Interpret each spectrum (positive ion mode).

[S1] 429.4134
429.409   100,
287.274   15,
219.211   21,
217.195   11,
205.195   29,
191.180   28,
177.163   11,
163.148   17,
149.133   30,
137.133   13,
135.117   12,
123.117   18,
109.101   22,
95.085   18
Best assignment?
C30H53O+; most likely C30H52O as [M+H]+. No structure assigned. Retention 990 s.
Candidates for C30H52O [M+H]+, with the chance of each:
  Diplopterol, CC(C)(O)C1CCC2(C)C1CCC1(C)C2CCC2C3(C)CCCC(C)(C)C3CCC21C: 0.05
  Epifriedelanol, CC1C(O)CCC2C1(C)CCC1C2(C)CCC2(C)C3CC(C)(C)CCC3(C)CCC12C: 0.05
  CC1CCC2(C)CCC3(C)C(CCC4C5(C)C(O)CCC(C)(C)C5CCC43C)C2C1C: 0.04
  moretan-29-ol, CC(CO)C1CCC2(C)C1CCC1(C)C2CCC2C3(C)CCCC(C)(C)C3CCC21C: 0.04
  Tetrahymanol, CC1(C)CCCC2(C)C1CCC1(C)C2CCC2C3(C)CCC(O)C(C)(C)C3CCC21C: 0.03
  not listed: 0.79

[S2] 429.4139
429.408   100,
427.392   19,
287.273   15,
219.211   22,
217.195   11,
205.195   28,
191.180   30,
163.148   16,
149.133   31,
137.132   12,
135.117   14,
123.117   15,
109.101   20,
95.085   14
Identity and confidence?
C30H53O+; most likely C30H52O as [M+H]+. No structure assigned. Retention 992 s.
Candidates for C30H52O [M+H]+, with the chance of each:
  Diplopterol, CC(C)(O)C1CCC2(C)C1CCC1(C)C2CCC2C3(C)CCCC(C)(C)C3CCC21C: 0.05
  Epifriedelanol, CC1C(O)CCC2C1(C)CCC1C2(C)CCC2(C)C3CC(C)(C)CCC3(C)CCC12C: 0.05
  CC1CCC2(C)CCC3(C)C(CCC4C5(C)C(O)CCC(C)(C)C5CCC43C)C2C1C: 0.04
  moretan-29-ol, CC(CO)C1CCC2(C)C1CCC1(C)C2CCC2C3(C)CCCC(C)(C)C3CCC21C: 0.04
  Tetrahymanol, CC1(C)CCCC2(C)C1CCC1(C)C2CCC2C3(C)CCC(O)C(C)(C)C3CCC21C: 0.03
  not listed: 0.79

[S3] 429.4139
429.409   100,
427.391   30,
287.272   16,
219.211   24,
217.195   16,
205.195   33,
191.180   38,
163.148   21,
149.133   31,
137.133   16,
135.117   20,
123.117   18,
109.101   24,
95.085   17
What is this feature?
C30H53O+; most likely C30H52O as [M+H]+. No structure assigned. Retention 992 s.
Candidates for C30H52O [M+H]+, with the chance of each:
  Diplopterol, CC(C)(O)C1CCC2(C)C1CCC1(C)C2CCC2C3(C)CCCC(C)(C)C3CCC21C: 0.05
  Epifriedelanol, CC1C(O)CCC2C1(C)CCC1C2(C)CCC2(C)C3CC(C)(C)CCC3(C)CCC12C: 0.05
  CC1CCC2(C)CCC3(C)C(CCC4C5(C)C(O)CCC(C)(C)C5CCC43C)C2C1C: 0.04
  moretan-29-ol, CC(CO)C1CCC2(C)C1CCC1(C)C2CCC2C3(C)CCCC(C)(C)C3CCC21C: 0.04
  Tetrahymanol, CC1(C)CCCC2(C)C1CCC1(C)C2CCC2C3(C)CCC(O)C(C)(C)C3CCC21C: 0.03
  not listed: 0.79

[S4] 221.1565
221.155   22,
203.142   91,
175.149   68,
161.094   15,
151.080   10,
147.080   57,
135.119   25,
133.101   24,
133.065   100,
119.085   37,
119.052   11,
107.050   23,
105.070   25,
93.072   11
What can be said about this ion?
The ion is C14H21O2+. Retention 1012 s.

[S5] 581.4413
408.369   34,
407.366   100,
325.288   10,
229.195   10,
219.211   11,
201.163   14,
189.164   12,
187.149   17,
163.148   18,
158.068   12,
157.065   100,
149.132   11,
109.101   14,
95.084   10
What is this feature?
The ion is C41H57O2+. Retention 1021 s.

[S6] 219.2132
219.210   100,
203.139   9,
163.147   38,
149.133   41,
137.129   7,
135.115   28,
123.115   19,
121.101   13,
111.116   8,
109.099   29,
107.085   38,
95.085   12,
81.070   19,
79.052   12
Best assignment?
The ion is C16H27+. Retention 1027 s.

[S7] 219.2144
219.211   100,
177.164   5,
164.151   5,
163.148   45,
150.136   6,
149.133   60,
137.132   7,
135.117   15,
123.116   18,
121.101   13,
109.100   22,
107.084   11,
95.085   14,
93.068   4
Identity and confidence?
Unassigned. Retention 1034 s.

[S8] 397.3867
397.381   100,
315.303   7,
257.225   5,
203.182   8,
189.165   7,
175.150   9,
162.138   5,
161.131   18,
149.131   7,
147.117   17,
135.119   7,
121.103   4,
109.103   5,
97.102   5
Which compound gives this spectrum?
The ion is C29H49+. Class: Steroids and steroid derivatives. Retention 1041 s.
Candidates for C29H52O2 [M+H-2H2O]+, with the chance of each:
  CCC(CCC(C)C1CCC2C3CCC4CC(O)CCC4(C)C3CC(O)C12C)C(C)C: 0.06
  Stigmastane-3,6-diol, CCC(CCC(C)C1CCC2C3CC(O)C4CC(O)CCC4(C)C3CCC12C)C(C)C: 0.05
  not listed: 0.89

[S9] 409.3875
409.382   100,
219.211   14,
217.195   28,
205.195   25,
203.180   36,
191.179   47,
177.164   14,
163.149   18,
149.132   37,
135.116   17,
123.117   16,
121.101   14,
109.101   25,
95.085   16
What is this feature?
The ion is C30H49+. Retention 1046 s.

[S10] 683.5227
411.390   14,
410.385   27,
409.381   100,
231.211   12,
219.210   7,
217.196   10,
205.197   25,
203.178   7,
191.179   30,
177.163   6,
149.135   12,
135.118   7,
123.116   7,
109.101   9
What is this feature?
Formula only (level 4): C37H63FN10O, [M+H]+. Retention 1064 s.

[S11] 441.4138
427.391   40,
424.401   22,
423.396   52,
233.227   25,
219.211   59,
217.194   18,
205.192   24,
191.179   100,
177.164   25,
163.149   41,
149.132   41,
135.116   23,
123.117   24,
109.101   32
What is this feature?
C31H53O+; most likely C31H52O as [M+H]+. No structure assigned. Class: Prenol lipids. Retention 1067 s.

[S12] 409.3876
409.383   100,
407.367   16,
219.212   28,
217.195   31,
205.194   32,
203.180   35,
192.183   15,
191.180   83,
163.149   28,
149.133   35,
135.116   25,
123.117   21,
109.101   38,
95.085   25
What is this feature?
The ion is C30H49+. Possibly formed in the source. Retention 1068 s.

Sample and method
Source: Euphorbia abdelkuri
MS platform: Maxis II q-TOF
Preparation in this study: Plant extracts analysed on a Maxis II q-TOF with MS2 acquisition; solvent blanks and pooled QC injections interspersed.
Data set: Various plant parts
